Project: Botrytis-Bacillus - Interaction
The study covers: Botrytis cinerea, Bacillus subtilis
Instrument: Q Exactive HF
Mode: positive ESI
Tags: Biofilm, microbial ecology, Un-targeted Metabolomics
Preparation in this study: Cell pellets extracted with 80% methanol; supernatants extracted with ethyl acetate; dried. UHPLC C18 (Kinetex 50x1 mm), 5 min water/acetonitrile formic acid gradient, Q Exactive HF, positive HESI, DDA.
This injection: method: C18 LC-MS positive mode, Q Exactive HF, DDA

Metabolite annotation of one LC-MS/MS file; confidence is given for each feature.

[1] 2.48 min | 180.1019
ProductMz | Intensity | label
108.0447 | 2 | C6H6NO+ loss of C4H8O
117.0700 | 2 | 
133.0524 | 3 | 
134.0603 | 3 | C8H8NO+ loss of C2H6O
134.0964 | 21 | C9H12N+ loss of CH2O2
144.0807 | 2 | 
147.0679 | 8 | C9H9NO+•
162.0913 | 49 | C10H12NO+ loss of H2O
180.1019 | 100 | C10H14NO2+ precursor
Which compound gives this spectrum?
C10H14NO2+; most likely C10H13NO2 as [M+H]+. No structure assigned. (p = 0.92)

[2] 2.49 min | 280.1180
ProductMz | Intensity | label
69.0341 | 3 | 
87.0446 | 9 | C4H7O2+ loss of C10H11NO3
91.0547 | 4 | C7H7+ loss of C7H11NO5
103.0546 | 5 | C8H7+ loss of C6H11NO5
115.0392 | 13 | C5H7O3+ loss of C9H11NO2
120.0809 | 100 | C8H10N+ loss of C6H8O5
131.0493 | 7 | C9H7O+ loss of C5H11NO4
146.0600 | 5 | C9H8NO+ loss of C5H10O4
149.0597 | 4 | 
166.0862 | 17 | C9H12NO2+ loss of C5H6O3
188.1067 | 3 | 
198.0914 | 4 | 
216.1019 | 56 | C13H14NO2+ loss of CH2O2 + H2O
262.1069 | 6 | C14H16NO4+ loss of H2O
Which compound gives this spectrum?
C14H18NO5+; most likely C14H17NO5 as [M+H]+. No structure assigned. Class: Carboxylic acids and derivatives. (p = 0.98).
Structure candidates for C14H17NO5 [M+H]+, most likely first: 5-[[(1S)-1-carboxy-2-phenylethyl]amino]-5-oxopentanoic acid, O=C(O)CCCC(=O)NC(Cc1ccccc1)C(=O)O (0.14); CC(CC(=O)NC(Cc1ccccc1)C(=O)O)C(=O)O (in silico) (0.04); CC(CC(=O)O)C(=O)NC(Cc1ccccc1)C(=O)O (in silico) (0.04); other (0.78)

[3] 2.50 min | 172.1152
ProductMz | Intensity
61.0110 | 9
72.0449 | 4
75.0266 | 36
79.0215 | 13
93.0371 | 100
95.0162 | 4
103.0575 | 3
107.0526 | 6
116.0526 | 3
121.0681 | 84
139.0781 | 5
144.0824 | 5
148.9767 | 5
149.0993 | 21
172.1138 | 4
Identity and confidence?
No confident match or formula.

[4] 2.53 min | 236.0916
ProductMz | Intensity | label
54.9968 | 4 | 
66.0762 | 4 | 
120.0810 | 100 | C8H10N+ loss of C4H4O4
138.1579 | 4 | 
162.0910 | 5 | C10H12NO+ loss of C2H2O3
166.0498 | 20 | C8H8NO3+ loss of C4H6O
190.0854 | 25 | 
218.0813 | 13 | C12H12NO3+ loss of H2O
236.0899 | 26 | C12H14NO4+ precursor
Annotation?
C12H14NO4+; most likely C12H13NO4 as [M+H]+. No structure assigned. Class: Carboxylic acids and derivatives. (p = 0.94).
Structure candidates for C12H13NO4 [M+H]+, most likely first: 2-(2-oxopropanoylamino)-3-phenylpropanoic acid, CC(=O)C(=O)NC(Cc1ccccc1)C(=O)O (0.12); other (0.88)

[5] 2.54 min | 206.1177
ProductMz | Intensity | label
88.0218 | 5 | 
94.0291 | 11 | C5H4NO+ loss of C7H12O
94.0715 | 2 | 
95.0492 | 2 | C6H7O+ loss of C6H9NO
108.0808 | 4 | C7H10N+ loss of C5H6O2
116.0530 | 13 | 
122.0236 | 6 | C6H4NO2+ loss of C6H12
133.0282 | 2 | C8H5O2+ loss of C4H11N
134.0605 | 2 | C8H8NO+ loss of C4H8O
150.0913 | 2 | C9H12NO+ loss of C3H4O
160.0756 | 6 | C10H10NO+ loss of C2H6O
160.1113 | 4 | 
163.0629 | 2 | 
170.0966 | 2 | C12H12N+ loss of 2 H2O
178.1225 | 2 | C11H16NO+ loss of CO
188.0706 | 2 | 
188.1069 | 28 | C12H14NO+ loss of H2O
206.1173 | 100 | C12H16NO2+ precursor
Which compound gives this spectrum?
The ion is C12H16NO2+. (p = 0.99)

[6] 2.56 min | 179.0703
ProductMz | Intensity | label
59.0499 | 5 | C3H7O+ loss of C7H4O2
69.0341 | 20 | C4H5O+ loss of C6H6O2
79.0547 | 4 | 
91.0547 | 5 | C7H7+ loss of C3H4O3
105.0704 | 8 | C8H9+ loss of C2H2O3
107.0495 | 5 | C7H7O+ loss of C3H4O2
123.0442 | 100 | C7H7O2+ loss of C3H4O
133.0651 | 6 | C9H9O+ loss of CH2O2
134.0727 | 4 | 
135.0805 | 16 | C9H11O+ loss of CO2
161.0603 | 6 | C10H9O2+ loss of H2O
161.0957 | 3 | 
179.0668 | 17 | 
Which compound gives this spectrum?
The ion is C10H11O3+. (p = 1.00)

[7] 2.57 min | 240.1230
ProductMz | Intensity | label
69.0409 | 4 | 
86.9633 | 3 | 
97.0648 | 16 | C6H9O+ loss of C6H9NO3
120.0812 | 4 | C8H10N+ loss of C4H8O4
124.1122 | 12 | C8H14N+ loss of C4H4O4
152.1070 | 46 | C9H14NO+ loss of C3H4O3
166.1224 | 9 | C10H16NO+ loss of C2H2O3
194.1175 | 100 | C11H16NO2+ loss of CH2O2
240.1246 | 6 | C12H18NO4+ precursor
What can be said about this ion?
The ion is C12H18NO4+. Class: Carboxylic acids and derivatives. (p = 0.99)

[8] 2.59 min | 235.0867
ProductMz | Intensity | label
57.0704 | 4 | 
179.1068 | 6 | 
206.0842 | 8 | C14H10N2+•
207.0915 | 20 | C14H11N2+ loss of CO
235.0865 | 100 | C15H11N2O+ precursor
Identity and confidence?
The ion is C15H11N2O+. (p = 1.00)

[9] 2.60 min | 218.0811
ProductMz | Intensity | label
53.0028 | 4 | C3HO+ loss of C9H11NO2
71.0130 | 4 | 
83.9920 | 3 | 
86.0964 | 6 | 
99.0079 | 26 | C4H3O3+ loss of C8H9N
120.0808 | 100 | C8H10N+ loss of C4H2O3
121.0652 | 26 | C8H9O+ loss of C4H3NO2
147.0677 | 5 | 
172.0769 | 7 | C11H10NO+ loss of CH2O2
176.0706 | 12 | C10H10NO2+ loss of C2H2O
179.0571 | 5 | 
190.0871 | 4 | 
194.9429 | 10 | 
200.0708 | 5 | C12H10NO2+ loss of H2O
218.0813 | 32 | C12H12NO3+ precursor
What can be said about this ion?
The ion is C12H12NO3+. (p = 1.00).
Structure candidates for C12H13NO4 [M+H-H2O]+, most likely first: 4-[4-(2-hydroxyethyl)anilino]-4-oxobut-2-enoic acid, O=C(O)C=CC(=O)Nc1ccc(CCO)cc1 (0.11); other (0.89)

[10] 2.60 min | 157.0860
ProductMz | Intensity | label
53.9397 | 5 | 
55.0185 | 9 | C3H3O+ loss of C5H10O2
55.0549 | 74 | C4H7+ loss of C4H6O3
69.0705 | 77 | C5H9+ loss of C3H4O3
83.0861 | 100 | C6H11+ loss of C2H2O3
93.0702 | 15 | C7H9+ loss of CH2O2 + H2O
97.0651 | 4 | 
111.0812 | 8 | C7H11O+ loss of CH2O2
125.0028 | 7 | 
126.9552 | 3 | 
139.0755 | 5 | C8H11O2+ loss of H2O
144.9657 | 3 | 
Which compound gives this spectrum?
The ion is C8H13O3+. (p = 1.00)

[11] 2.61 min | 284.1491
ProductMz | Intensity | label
67.0852 | 5 | 
69.0227 | 4 | 
69.0702 | 5 | C5H9+
73.0288 | 8 | C3H5O2+
74.9015 | 4 | 
80.0498 | 13 | C5H6N+
85.0295 | 6 | C4H5O2+ loss of C10H17NO3
86.0968 | 6 | C5H12N+ loss of C9H10O5
103.0392 | 35 | C4H7O3+ loss of C10H15NO2
106.0654 | 6 | C7H8N+ loss of C7H14O5
110.0604 | 8 | C6H8NO+ loss of C8H14O4
118.0655 | 5 | C8H8N+ loss of C6H14O5
122.0603 | 12 | C7H8NO+ loss of C7H14O4
130.0648 | 28 | C9H8N+ loss of C5H14O5
138.0549 | 39 | C7H8NO2+ loss of C7H14O3
148.1126 | 10 | C10H14N+ loss of C4H8O5
174.1267 | 5 | 
178.1228 | 58 | C11H16NO+ loss of C3H6O4
182.1170 | 9 | C10H16NO2+ loss of C4H6O3
194.1176 | 100 | C11H16NO2+ loss of C3H6O3
220.1327 | 42 | C13H18NO2+ loss of CH2O2 + H2O
222.1129 | 8 | C12H16NO3+ loss of C2H6O2
224.1277 | 55 | C12H18NO3+ loss of C2H4O2
224.9701 | 11 | 
238.1431 | 17 | 
245.9184 | 5 | 
248.1283 | 8 | C14H18NO3+ loss of 2 H2O
266.1404 | 6 | 
269.9764 | 5 | 
284.1487 | 6 | C14H22NO5+ precursor
Identity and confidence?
The ion is C14H22NO5+. Class: Carboxylic acids and derivatives. (p = 0.93)

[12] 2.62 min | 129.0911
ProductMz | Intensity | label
55.0184 | 9 | C3H3O+ loss of C4H10O
55.0549 | 67 | C4H7+ loss of C3H6O2
55.9349 | 12 | 
69.0705 | 75 | C5H9+ loss of C2H4O2
83.0860 | 100 | C6H11+ loss of CH2O2
87.0805 | 5 | C5H11O+ loss of C2H2O
111.0808 | 5 | C7H11O+ loss of H2O
129.0902 | 5 | C7H13O2+ precursor
Which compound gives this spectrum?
C7H13O2+; most likely C7H12O2 as [M+H]+. No structure assigned. Class: Lactones. (p = 0.94).
Structure candidates for C7H12O2 [M+H]+, most likely first: CCC1CCCC(=O)O1 (0.04); 4-butan-2-yloxetan-2-one, CCC(C)C1CC(=O)O1 (0.04); CC1CCC(=O)OC1C (0.04); other (0.88)

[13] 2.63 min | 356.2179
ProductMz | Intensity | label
69.0706 | 4 | 
74.0971 | 3 | 
84.0449 | 14 | C4H6NO+
86.0969 | 100 | C5H12N+
129.0658 | 12 | C5H9N2O2+
132.1020 | 35 | C6H14NO2+
197.1283 | 30 | C10H17N2O2+ loss of C7H13NO3
What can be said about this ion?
The ion is C17H30N3O5+. (p = 1.00)

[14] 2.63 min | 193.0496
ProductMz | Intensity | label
81.0704 | 6 | 
91.0547 | 32 | C7H7+ loss of C3H2O4
95.0494 | 3 | 
109.0651 | 8 | C7H9O+ loss of C3O3
119.0493 | 100 | C8H7O+ loss of C2H2O3
137.0596 | 5 | C8H9O2+ loss of C2O2
147.0440 | 5 | C9H7O2+ loss of CH2O2
165.0547 | 25 | C9H9O3+ loss of CO
193.0499 | 27 | C10H9O4+ precursor
What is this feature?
The ion is C10H9O4+. (p = 1.00)

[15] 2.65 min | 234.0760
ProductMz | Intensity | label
93.0704 | 4 | C7H9+ loss of C5H3NO4
120.0809 | 15 | C8H10N+ loss of C4H2O4
121.0650 | 97 | C8H9O+ loss of C4H3NO3
136.0759 | 4 | C8H10NO+ loss of C4H2O3
150.0913 | 6 | C9H12NO+ loss of C3O3
188.0712 | 5 | C11H10NO2+ loss of CH2O2
206.0811 | 22 | C11H12NO3+ loss of CO
216.1018 | 12 | 
217.2429 | 4 | 
234.0758 | 100 | C12H12NO4+ precursor
What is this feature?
The ion is C12H12NO4+. (p = 0.99)

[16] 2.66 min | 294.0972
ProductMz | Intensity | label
61.9318 | 4 | 
91.0548 | 4 | C7H7+
100.0390 | 4 | C4H6NO2+ loss of C10H10O4
101.0235 | 24 | C4H5O3+ loss of C10H11NO3
120.0810 | 88 | C8H10N+ loss of C6H6O6
131.0492 | 9 | C9H7O+ loss of C5H9NO5
156.0804 | 7 | C11H10N+ loss of C3H6O6
174.0910 | 15 | C11H12NO+ loss of C3H4O5
176.0677 | 5 | 
177.0534 | 5 | 
184.0757 | 11 | C12H10NO+ loss of C2H6O5
202.0662 | 7 | 
202.0863 | 100 | C12H12NO2+ loss of C2H4O4
218.7778 | 39 | 
230.0810 | 34 | C13H12NO3+ loss of CH2O2 + H2O
248.0908 | 7 | 
258.0762 | 7 | C14H12NO4+ loss of 2 H2O
Identity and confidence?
C14H16NO6+; most likely C14H15NO6 as [M+H]+. No structure assigned. Class: Carboxylic acids and derivatives. (p = 0.97).
Structure candidates for C14H15NO6 [M+H]+, most likely first: O=C(O)CCC(=O)C(=O)NC(Cc1ccccc1)C(=O)O (in silico) (0.19); O=C(CCC(=O)C(=O)O)NC(Cc1ccccc1)C(=O)O (in silico) (0.03); other (0.78)

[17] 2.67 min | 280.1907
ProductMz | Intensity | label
74.0973 | 4 | C4H12N+
87.0447 | 5 | C4H7O2+ loss of C12H19NO
87.9784 | 3 | 
91.0548 | 4 | C7H7+ loss of C9H19NO3
98.9957 | 4 | 
115.0393 | 8 | C5H7O3+ loss of C11H19N
120.0808 | 41 | C8H10N+ loss of C8H16O3
144.0657 | 4 | C6H10NO3+ loss of C10H16
146.0598 | 3 | C9H8NO+ loss of C7H18O2
166.0861 | 7 | C9H12NO2+ loss of C7H14O
170.9850 | 4 | 
176.8518 | 4 | 
216.1024 | 28 | 
232.1179 | 6 | 
234.1113 | 8 | 
234.1846 | 13 | 
244.9585 | 3 | 
262.1080 | 4 | 
262.1798 | 59 | C16H24NO2+ loss of H2O
280.1905 | 100 | C16H26NO3+ precursor
Best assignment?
The ion is C16H26NO3+. (p = 0.97)

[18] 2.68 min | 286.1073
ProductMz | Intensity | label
114.0550 | 3 | 
130.0652 | 100 | C9H8N+ loss of C7H8O4
132.0810 | 3 | 
170.0602 | 4 | C11H8NO+ loss of C5H8O3
181.0649 | 12 | C13H9O+ loss of C3H7NO3
183.1213 | 3 | 
196.0754 | 3 | 
198.0913 | 68 | C13H12NO+ loss of C3H4O3
219.2190 | 12 | 
226.0861 | 23 | C14H12NO2+ loss of C2H4O2
258.1127 | 23 | C15H16NO3+ loss of CO
268.1179 | 3 | 
Annotation?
The ion is C16H16NO4+. (p = 1.00)
